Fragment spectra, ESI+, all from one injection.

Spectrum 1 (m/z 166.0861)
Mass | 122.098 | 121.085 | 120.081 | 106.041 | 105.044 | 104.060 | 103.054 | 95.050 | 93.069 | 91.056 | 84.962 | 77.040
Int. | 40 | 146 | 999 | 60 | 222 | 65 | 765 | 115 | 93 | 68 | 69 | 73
C9H11NO2, [M+H]+: Phenylalanine or an isomer (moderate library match). NC(Cc1ccccc1)C(=O)O. Belongs to Organic acids and derivatives / Carboxylic acids and derivatives. Observed at 0.5 min.

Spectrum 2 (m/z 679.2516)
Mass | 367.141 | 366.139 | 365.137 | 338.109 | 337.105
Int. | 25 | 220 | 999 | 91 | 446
No annotation. Observed at 0.8 min.

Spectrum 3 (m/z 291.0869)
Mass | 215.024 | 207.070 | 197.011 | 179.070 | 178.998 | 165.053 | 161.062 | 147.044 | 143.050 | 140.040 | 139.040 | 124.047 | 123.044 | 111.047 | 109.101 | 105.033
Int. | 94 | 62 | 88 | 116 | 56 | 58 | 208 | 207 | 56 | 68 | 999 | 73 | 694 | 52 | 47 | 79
Peaks explained: 161.062 C10H9O2+, 147.044 C9H7O2+, 139.040 C7H7O3+, 123.044 C7H7O2+. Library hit: epicatechin; C15H14O6; [M+H]+; Oc1cc(O)c2c(c1)OC(c1ccc(O)c(O)c1)C(O)C2. The isomer 3`,4,4`,5,7-Pentahydroxyflavan (Oc1cc(O)c2c(c1)OC(c1ccc(O)c(O)c1)CC2O) fits about as well. Class: Phenylpropanoids and polyketides / Flavonoids. Observed at 1.4 min.

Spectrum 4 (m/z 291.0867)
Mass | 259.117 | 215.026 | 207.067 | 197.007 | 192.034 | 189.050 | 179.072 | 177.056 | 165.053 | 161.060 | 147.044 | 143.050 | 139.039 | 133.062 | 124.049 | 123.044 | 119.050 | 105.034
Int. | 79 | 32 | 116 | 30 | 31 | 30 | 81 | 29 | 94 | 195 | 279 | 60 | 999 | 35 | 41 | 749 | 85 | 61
[M+H]+ of epicatechin (C15H14O6); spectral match. Oc1cc(O)c2c(c1)OC(c1ccc(O)c(O)c1)C(O)C2 Could also be 3`,4,4`,5,7-Pentahydroxyflavan (Oc1cc(O)c2c(c1)OC(c1ccc(O)c(O)c1)CC2O). (Phenylpropanoids and polyketides > Flavonoids). Observed at 1.4 min.

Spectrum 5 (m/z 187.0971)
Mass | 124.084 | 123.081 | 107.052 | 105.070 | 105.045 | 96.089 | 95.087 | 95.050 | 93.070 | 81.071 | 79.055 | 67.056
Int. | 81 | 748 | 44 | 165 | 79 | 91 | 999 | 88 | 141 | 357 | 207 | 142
Ion C9H15O4+, likely [M+H]+ of C9H14O4; structure open. Confidence 0.99. Observed at 2.6 min.

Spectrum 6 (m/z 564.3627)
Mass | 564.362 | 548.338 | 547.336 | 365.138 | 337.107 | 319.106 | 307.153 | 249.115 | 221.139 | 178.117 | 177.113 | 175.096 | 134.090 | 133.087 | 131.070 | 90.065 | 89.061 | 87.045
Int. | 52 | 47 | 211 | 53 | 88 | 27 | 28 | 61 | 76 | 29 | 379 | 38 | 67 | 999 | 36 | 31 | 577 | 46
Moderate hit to dodecaethylene glycol, C(COCCOCCOCCOCCOCCOCCOCCO)OCCOCCOCCOCCO; C24H50O13 as [M+NH4]+. The formula is firmer than the structure. (Organooxygen compounds). Observed at 3.3 min.

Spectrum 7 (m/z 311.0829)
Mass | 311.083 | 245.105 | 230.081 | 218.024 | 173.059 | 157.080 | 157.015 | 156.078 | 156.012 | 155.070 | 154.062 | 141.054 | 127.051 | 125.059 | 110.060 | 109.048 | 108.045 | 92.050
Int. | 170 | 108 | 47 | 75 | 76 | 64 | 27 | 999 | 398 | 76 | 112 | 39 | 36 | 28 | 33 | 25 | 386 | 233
Main product ions: 156.078 C6H10N3O2+, 156.012 C6H6NO2S+, 108.045 C6H6NO+, 92.050 C6H6N+. Ion formula C12H15N4O4S+; adduct and structure open. Likely class: Benzene and substituted derivatives. Confidence 1.00. Observed at 3.9 min.

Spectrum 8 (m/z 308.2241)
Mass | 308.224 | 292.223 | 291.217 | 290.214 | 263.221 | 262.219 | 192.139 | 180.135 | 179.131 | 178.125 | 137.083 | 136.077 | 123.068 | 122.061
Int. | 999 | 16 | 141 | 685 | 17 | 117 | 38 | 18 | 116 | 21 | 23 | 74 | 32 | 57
Ion C18H30NO3+, likely [M+H]+ of C18H29NO3; structure open. Likely class: Pyridines and derivatives. Confidence 1.00. Observed at 4.2 min.

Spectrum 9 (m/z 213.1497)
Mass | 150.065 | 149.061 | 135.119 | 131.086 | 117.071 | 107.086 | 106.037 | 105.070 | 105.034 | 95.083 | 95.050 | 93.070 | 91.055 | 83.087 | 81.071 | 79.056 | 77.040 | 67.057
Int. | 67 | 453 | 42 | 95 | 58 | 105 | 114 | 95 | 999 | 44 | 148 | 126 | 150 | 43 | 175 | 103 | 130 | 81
Ion formula C12H21O3+; adduct and structure open. Confidence 0.99. Observed at 4.7 min.

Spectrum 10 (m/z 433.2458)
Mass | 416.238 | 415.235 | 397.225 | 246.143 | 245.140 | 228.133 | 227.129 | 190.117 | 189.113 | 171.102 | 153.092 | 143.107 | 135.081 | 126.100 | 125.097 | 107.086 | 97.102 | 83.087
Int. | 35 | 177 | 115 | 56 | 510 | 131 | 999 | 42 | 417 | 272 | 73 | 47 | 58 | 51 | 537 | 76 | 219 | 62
Tentative composition C21H37O9+. Observed at 4.9 min.

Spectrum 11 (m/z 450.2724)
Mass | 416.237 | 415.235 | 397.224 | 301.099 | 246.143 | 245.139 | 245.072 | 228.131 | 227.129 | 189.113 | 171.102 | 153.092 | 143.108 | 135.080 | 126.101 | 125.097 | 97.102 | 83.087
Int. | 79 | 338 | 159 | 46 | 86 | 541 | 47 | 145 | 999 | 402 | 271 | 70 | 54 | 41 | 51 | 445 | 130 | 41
Tentative composition C21H40NO9+. Observed at 4.9 min.

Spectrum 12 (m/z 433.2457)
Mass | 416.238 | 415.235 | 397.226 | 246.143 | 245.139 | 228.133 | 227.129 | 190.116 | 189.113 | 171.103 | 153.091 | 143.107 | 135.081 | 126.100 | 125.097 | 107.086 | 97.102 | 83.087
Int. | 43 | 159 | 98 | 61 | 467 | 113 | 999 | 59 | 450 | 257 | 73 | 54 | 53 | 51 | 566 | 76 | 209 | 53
Tentative composition C21H37O9+. Observed at 4.9 min.

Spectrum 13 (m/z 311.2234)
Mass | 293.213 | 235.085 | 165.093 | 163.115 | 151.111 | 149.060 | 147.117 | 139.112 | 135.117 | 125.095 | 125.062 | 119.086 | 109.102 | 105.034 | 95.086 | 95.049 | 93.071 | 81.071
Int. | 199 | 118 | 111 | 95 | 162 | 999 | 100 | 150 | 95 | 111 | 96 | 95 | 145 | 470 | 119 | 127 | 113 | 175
Ion formula C18H31O4+; adduct and structure open. Confidence 0.99. Observed at 5.0 min.

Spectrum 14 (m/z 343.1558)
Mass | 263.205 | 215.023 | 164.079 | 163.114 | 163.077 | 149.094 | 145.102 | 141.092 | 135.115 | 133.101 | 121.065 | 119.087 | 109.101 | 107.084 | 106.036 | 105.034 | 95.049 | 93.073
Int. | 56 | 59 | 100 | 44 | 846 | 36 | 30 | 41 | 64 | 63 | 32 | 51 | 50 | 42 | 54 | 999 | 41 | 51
Peaks explained: 163.077 C10H11O2+, 105.034 C7H5O+. Ion formula C20H23O5+; adduct and structure open. Likely class: Benzene and substituted derivatives. Confidence 0.99. Observed at 5.1 min.
Structure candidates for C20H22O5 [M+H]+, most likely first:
  Di(propylene glycol) dibenzoate, CC(COCC(C)OC(=O)c1ccccc1)OC(=O)c1ccccc1 (0.30)
  2-(2-benzoyloxypropoxy)propyl benzoate, CC(COC(=O)c1ccccc1)OCC(C)OC(=O)c1ccccc1 (0.22)
  3-(3-benzoyloxypropoxy)propyl benzoate, O=C(OCCCOCCCOC(=O)c1ccccc1)c1ccccc1 (0.12)
  2-(1-benzoyloxypropan-2-yloxy)propyl benzoate, CC(COC(=O)c1ccccc1)OC(C)COC(=O)c1ccccc1 (0.06)
  not listed (0.30)

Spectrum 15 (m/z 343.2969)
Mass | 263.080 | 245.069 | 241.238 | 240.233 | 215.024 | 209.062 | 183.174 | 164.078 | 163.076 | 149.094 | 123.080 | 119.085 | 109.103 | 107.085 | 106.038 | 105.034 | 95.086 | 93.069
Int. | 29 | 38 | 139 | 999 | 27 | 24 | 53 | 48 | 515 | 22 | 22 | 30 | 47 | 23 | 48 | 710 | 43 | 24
Fragments: 240.233 C15H30NO+, 163.076 C10H11O2+, 105.034 C7H5O+. Ion formula C19H39N2O3+; adduct and structure open. Likely class: Carboxylic acids and derivatives. Confidence 1.00. Observed at 5.2 min.

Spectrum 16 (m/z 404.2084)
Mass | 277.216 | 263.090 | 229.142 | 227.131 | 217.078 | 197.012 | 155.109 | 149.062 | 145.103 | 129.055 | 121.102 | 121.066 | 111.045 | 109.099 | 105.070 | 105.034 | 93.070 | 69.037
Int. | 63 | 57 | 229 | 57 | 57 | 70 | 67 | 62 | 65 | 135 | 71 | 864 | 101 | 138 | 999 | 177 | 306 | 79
Ion C22H30NO6+, likely [M+NH4]+ of C22H26O6; structure open. Confidence 0.92. Observed at 5.4 min.
Structure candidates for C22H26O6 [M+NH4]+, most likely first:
  Cc1ccc(C2OC3COC(c4ccc(C)cc4)OC3C(C(O)CO)O2)cc1 (0.47)
  Cc1ccc(C2OCC(C(O)C(O)C3COC(c4ccc(C)cc4)O3)O2)cc1 (0.09)
  Cc1ccccc1C1OC2COC(c3ccccc3C)OC2C(C(O)CO)O1 (0.04)
  Cc1ccc(C2OCC(C3OC(c4ccc(C)cc4)OC3C(O)CO)O2)cc1 (0.03)
  not listed (0.37)

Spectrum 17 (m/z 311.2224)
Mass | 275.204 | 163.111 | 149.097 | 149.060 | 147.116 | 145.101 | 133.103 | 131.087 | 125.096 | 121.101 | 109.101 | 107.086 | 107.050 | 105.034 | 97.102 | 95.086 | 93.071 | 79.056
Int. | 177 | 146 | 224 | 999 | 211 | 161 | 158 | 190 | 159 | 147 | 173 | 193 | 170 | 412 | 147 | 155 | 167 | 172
Peaks explained: 149.060 C9H9O2+, 105.034 C7H5O+. Ion formula C18H31O4+; adduct and structure open. Confidence 0.98. Observed at 5.5 min.

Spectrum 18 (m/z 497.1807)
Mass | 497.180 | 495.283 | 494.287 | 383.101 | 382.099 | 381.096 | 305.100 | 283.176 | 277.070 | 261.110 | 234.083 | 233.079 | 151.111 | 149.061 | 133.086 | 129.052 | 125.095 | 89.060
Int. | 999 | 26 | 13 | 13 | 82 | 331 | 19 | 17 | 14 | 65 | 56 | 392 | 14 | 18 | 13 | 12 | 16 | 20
Assigned ions: 381.096 C19H18NaO7+, 233.079 C11H14NaO4+, 149.061 C9H9O2+, 89.060 C4H9O2+. Ion C25H30NaO9+, likely [M+Na]+ of C25H30O9; structure open. Likely class: Benzene and substituted derivatives. Confidence 0.90. Observed at 5.7 min.

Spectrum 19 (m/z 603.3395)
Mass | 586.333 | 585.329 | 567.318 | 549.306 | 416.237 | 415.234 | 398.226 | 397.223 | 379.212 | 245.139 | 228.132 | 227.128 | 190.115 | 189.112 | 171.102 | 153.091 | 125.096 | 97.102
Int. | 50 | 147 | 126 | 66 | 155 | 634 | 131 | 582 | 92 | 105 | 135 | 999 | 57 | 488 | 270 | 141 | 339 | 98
Tentative composition C30H51O12+. Observed at 5.8 min.

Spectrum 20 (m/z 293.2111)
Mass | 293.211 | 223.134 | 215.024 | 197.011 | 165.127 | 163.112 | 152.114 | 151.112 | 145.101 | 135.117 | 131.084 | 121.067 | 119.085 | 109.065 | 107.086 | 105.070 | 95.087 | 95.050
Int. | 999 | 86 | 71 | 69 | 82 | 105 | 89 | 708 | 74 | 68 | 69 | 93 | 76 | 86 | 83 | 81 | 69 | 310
Assigned ions: 151.112 C10H15O+, 95.050 C6H7O+. Ion formula C18H29O3+; adduct and structure open. Confidence 1.00. Observed at 6.3 min.

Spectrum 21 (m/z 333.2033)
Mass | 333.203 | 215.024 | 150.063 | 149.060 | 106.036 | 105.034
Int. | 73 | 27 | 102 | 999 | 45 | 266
Ion formula C18H30NaO4+; adduct and structure open. This ion alone may not settle the call. Confidence 0.94. Observed at 6.4 min.

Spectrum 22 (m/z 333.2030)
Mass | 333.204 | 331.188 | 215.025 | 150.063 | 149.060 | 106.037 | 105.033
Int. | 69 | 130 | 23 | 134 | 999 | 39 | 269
No annotation. Observed at 6.4 min.

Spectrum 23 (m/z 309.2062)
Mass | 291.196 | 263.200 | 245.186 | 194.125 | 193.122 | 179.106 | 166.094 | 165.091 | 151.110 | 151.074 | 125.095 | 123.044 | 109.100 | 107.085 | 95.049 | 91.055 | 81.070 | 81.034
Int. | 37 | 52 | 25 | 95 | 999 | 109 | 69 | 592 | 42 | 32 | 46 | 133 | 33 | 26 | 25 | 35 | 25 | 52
Ion formula C18H29O4+; adduct and structure open. Confidence 1.00. Observed at 6.4 min.

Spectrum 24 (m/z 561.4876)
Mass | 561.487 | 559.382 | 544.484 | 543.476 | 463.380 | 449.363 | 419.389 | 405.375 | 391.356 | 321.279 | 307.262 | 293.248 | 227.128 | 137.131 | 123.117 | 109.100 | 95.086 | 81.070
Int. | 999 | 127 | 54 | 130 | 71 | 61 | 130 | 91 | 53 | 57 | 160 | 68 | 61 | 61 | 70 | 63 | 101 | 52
Ion formula C36H65O4+; adduct and structure open. Likely class: Fatty Acyls. Confidence 1.00. Observed at 6.8 min.

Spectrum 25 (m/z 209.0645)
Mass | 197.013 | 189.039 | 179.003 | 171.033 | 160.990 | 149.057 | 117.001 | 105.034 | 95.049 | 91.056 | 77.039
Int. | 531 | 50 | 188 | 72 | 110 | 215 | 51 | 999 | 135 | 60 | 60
Unknown. Observed at 6.8 min.

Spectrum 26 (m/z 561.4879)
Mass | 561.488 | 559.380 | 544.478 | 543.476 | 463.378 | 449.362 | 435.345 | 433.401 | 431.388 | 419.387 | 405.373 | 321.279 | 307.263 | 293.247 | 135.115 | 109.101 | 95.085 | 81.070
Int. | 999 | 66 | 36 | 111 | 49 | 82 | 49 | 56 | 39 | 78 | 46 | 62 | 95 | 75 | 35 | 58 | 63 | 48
Main product ions: 543.476 C36H63O3+, 449.362 C28H49O4+, 419.387 C28H51O2+, 307.263 C20H35O2+. Ion formula C36H65O4+; adduct and structure open. Likely class: Fatty Acyls. Confidence 0.99. Observed at 6.8 min.

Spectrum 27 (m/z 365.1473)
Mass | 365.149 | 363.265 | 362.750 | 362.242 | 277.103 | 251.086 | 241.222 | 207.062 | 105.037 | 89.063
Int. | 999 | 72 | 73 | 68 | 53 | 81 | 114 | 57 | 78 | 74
Unknown. Observed at 7.1 min.

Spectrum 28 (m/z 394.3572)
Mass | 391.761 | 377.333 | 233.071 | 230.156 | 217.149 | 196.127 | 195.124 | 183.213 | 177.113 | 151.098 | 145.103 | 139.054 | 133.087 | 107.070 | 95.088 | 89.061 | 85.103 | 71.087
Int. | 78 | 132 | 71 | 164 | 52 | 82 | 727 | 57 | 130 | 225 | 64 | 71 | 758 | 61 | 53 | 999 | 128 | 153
Ion C21H48NO5+, likely [M+NH4]+ of C21H44O5; structure open. Likely class: Organooxygen compounds. Confidence 0.94. Observed at 7.5 min.
Structure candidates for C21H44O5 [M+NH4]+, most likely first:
  2-[2-[2-(2-tridecoxyethoxy)ethoxy]ethoxy]ethanol, CCCCCCCCCCCCCOCCOCCOCCOCCO (0.13)
  2-[2-[2-(2-tridecan-7-yloxyethoxy)ethoxy]ethoxy]ethanol, CCCCCCC(CCCCCC)OCCOCCOCCOCCO (0.06)
  CCCCCCCCCCCC(C)OCCOCCOCCOCCO (in silico) (0.04)
  not listed (0.77)

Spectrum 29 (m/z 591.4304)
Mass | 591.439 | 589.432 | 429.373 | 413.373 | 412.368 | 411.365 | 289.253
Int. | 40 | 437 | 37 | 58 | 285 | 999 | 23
Ion C35H59O7+, likely [M+H]+ of C35H58O7; structure open. Confidence 0.95. Observed at 8.0 min.
Structure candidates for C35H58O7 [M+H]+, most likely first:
  CCC(CCC(C)C1CCC2C3C(=O)C=C4CC(OC5OC(CO)C(O)C(O)C5O)CCC4(C)C3CCC12C)C(C)C (0.47)
  not listed (0.53)

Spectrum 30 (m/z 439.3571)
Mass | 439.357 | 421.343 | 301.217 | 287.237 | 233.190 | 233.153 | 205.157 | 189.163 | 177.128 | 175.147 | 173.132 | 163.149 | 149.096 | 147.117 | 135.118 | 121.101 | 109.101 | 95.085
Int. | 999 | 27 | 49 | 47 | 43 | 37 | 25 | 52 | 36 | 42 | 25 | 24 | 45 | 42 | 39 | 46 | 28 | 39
Main product ions: 301.217 C20H29O2+, 189.163 C14H21+. Ion C30H47O2+, likely [M+H]+ of C30H46O2; structure open. Likely class: Prenol lipids. Confidence 0.88. Observed at 9.1 min.

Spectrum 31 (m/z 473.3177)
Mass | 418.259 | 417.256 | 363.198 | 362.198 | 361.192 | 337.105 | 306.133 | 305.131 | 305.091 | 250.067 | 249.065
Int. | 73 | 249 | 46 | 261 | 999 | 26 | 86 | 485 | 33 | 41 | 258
Ion C29H46O3P+, likely [M+H]+ of C29H45O3P; structure open. Likely class: Benzene and substituted derivatives. Confidence 0.94. Observed at 9.3 min.
Structure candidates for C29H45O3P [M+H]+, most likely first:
  CC(C)(C)c1ccc(OP(C)(=O)Oc2ccc(C(C)(C)C)cc2C(C)(C)C)c(C(C)(C)C)c1 (0.25)
  bis(2,4-ditert-butylphenyl) methyl phosphite, COP(Oc1ccc(C(C)(C)C)cc1C(C)(C)C)Oc1ccc(C(C)(C)C)cc1C(C)(C)C (0.14)
  Cc1cc(C(C)(C)C)c(OP(O)Oc2ccc(C(C)(C)C)cc2C(C)(C)C)c(C(C)(C)C)c1 (0.11)
  not listed (0.50)

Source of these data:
Species: Homo sapiens
MS platform: maXis
Preparation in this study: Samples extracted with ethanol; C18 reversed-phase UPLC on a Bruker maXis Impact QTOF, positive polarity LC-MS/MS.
Material: oral cavity swab
Clinical group: healthy late preterm infant
Method: C18 RP-UPLC maXis Impact positive mode
